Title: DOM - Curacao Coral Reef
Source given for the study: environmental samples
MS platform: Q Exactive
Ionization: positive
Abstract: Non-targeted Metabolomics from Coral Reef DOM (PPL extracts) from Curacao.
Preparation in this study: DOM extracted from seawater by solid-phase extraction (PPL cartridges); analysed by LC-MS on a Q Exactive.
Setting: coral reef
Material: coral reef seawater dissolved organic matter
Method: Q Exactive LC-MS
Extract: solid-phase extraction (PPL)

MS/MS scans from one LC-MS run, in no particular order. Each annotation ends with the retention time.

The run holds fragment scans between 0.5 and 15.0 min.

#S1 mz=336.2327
(105.0700,30%) (C8H9+);(117.0699,6%) (C9H9+);(130.0778,5%);(131.0856,37%) (C10H11+);(143.0855,5%) (C11H11+);(145.1012,39%) (C11H13+);(301.1798,7%);(318.2218,100%) (C23H28N+ loss of H2O);(319.1905,7%);(336.2309,18%) (C23H30NO+ precursor)
-> Ion C23H30NO+, likely [M+H]+ of C23H29NO; structure open. Estimated probability 0.97. tR 8.8 min.

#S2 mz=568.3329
(81.0701,7%) (C6H9+);(87.0443,5%) (C4H7O2+);(89.0598,25%) (C4H9O2+);(99.0442,100%) (C5H7O2+);(99.0804,4%) (C6H11O+);(133.0860,32%) (C6H13O3+);(143.0708,5%) (C7H11O3+);(231.1598,5%) (C12H23O4+);(303.1807,12%) (C15H27O6+);(401.2169,9%)
-> Ion C26H50NO12+, likely [M+NH4]+ of C26H46O12; structure open. Estimated probability 0.97. tR 8.3 min.

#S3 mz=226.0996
(153.0103,100%) (C8H6ClO+ loss of C4H11N);(226.0996,80%) (C12H17ClNO+ precursor)
-> Composition C12H17ClNO+; not identified further. Class: Benzene and substituted derivatives. Estimated probability 1.00. tR 8.1 min.

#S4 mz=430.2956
(81.0337,11%) (C5H5O+);(81.0702,10%) (C6H9+);(93.0700,13%) (C7H9+);(95.0492,17%) (C6H7O+);(95.0858,9%) (C7H11+);(96.0809,87%) (C6H10N+);(105.0699,8%) (C8H9+);(107.0857,15%) (C8H11+);(109.0648,18%) (C7H9O+);(109.1014,11%) (C8H13+)
(112.0758,84%) (C6H10NO+);(119.0855,9%) (C9H11+);(121.0648,10%) (C8H9O+);(121.1012,10%) (C9H13+);(124.0757,9%) (C7H10NO+);(133.1012,9%) (C10H13+);(145.1009,7%) (C11H13+);(430.2953,100%) (C26H40NO4+ precursor)
-> Composition C26H40NO4+; not identified further. Estimated probability 1.00. tR 8.2 min.

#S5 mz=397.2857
(100.0758,7%) (C5H10NO+);(119.0492,11%) (C8H7O+);(133.0649,22%) (C9H9O+);(192.1384,43%) (C12H18NO+);(206.1541,100%) (C13H20NO+)
-> Formula only (level 4): C25H36N2O2, [M+H]+. tR 8.5 min.

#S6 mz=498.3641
(97.0649,24%) (C6H9O+);(115.0755,100%) (C6H11O2+);(117.0912,22%) (C6H13O2+);(173.1174,5%) (C9H17O3+);(175.1335,9%) (C9H19O3+)
-> Ion C24H52NO9+, likely [M+NH4]+ of C24H48O9; structure open. Estimated probability 0.91. tR 8.1 min.

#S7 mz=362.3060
(91.0544,39%) (C7H7+);(270.2430,25%) (C16H32NO2+ loss of C7H8);(362.3058,100%) (C23H40NO2+ precursor)
-> Composition C23H40NO2+; not identified further. Estimated probability 1.00. tR 8.8 min.

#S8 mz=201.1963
(81.0701,8%) (C6H9+);(85.0649,8%) (C5H9O+);(95.0856,11%) (C7H11+);(99.0806,8%) (C6H11O+);(99.1168,5%) (C7H15+);(109.1013,5%) (C8H13+ loss of C3H12N2O);(123.1168,9%) (C9H15+ loss of C2H10N2O);(130.1591,100%) (C8H20N+ loss of C3H5NO);(131.0853,6%);(141.1273,12%) (C9H17O+ loss of C2H8N2)
(145.1013,9%);(155.0857,4%);(156.1379,10%) (C9H18NO+ loss of C2H7N);(159.1167,8%);(173.0959,8%);(173.1324,7%);(201.1958,18%) (C11H25N2O+ precursor)
-> Ion C11H25N2O+, likely [M+H]+ of C11H24N2O; structure open. Estimated probability 0.95. tR 8.9 min.

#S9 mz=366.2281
(81.0702,11%) (C6H9+);(95.0856,7%) (C7H11+);(97.0648,8%) (C6H9O+);(99.0806,16%) (C6H11O+);(115.0755,20%) (C6H11O2+);(117.0911,9%) (C6H13O2+);(157.1225,47%) (C9H17O2+);(215.1643,9%) (C12H23O3+);(260.1647,26%) (C16H22NO2+);(285.1852,8%) (C19H25O2+ loss of CH7NO3)
(303.1588,7%) (C18H23O4+ loss of C2H9NO);(313.1796,7%) (C20H25O3+ loss of 2 H2O + NH3);(330.2071,16%) (C20H28NO3+ loss of 2 H2O);(331.1906,17%) (C20H27O4+ loss of H2O + NH3);(348.2177,100%) (C20H30NO4+ loss of H2O);(349.1671,10%);(349.1967,10%);(349.2601,10%)
-> Composition C20H32NO5+; not identified further. Estimated probability 1.00. tR 8.3 min.

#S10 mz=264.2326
(91.0543,52%) (C7H7+);(105.0701,5%) (C8H9+);(111.1169,4%) (C8H15+);(115.0754,15%);(117.0700,44%) (C9H9+);(120.0809,45%) (C8H10N+);(128.1434,16%) (C8H18N+);(131.0857,23%) (C10H11+);(135.0808,6%) (C9H11O+);(145.1013,6%) (C11H13+)
(159.1168,5%);(163.1118,4%) (C11H15O+);(187.1483,6%) (C14H19+ loss of C3H11NO);(219.1382,4%);(232.2061,100%) (C16H26N+ loss of CH4O);(246.2216,6%) (C17H28N+ loss of H2O);(247.2064,10%) (C17H27O+ loss of NH3);(264.2328,25%) (C17H30NO+ precursor)
-> Ion C17H30NO+, likely [M+H]+ of C17H29NO; structure open. Class: Benzene and substituted derivatives. Estimated probability 1.00. tR 8.7 min.

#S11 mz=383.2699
(119.0492,27%) (C8H7O+);(192.1383,100%) (C12H18NO+)
-> Composition C24H35N2O2+; not identified further. Estimated probability 0.97. tR 8.1 min.
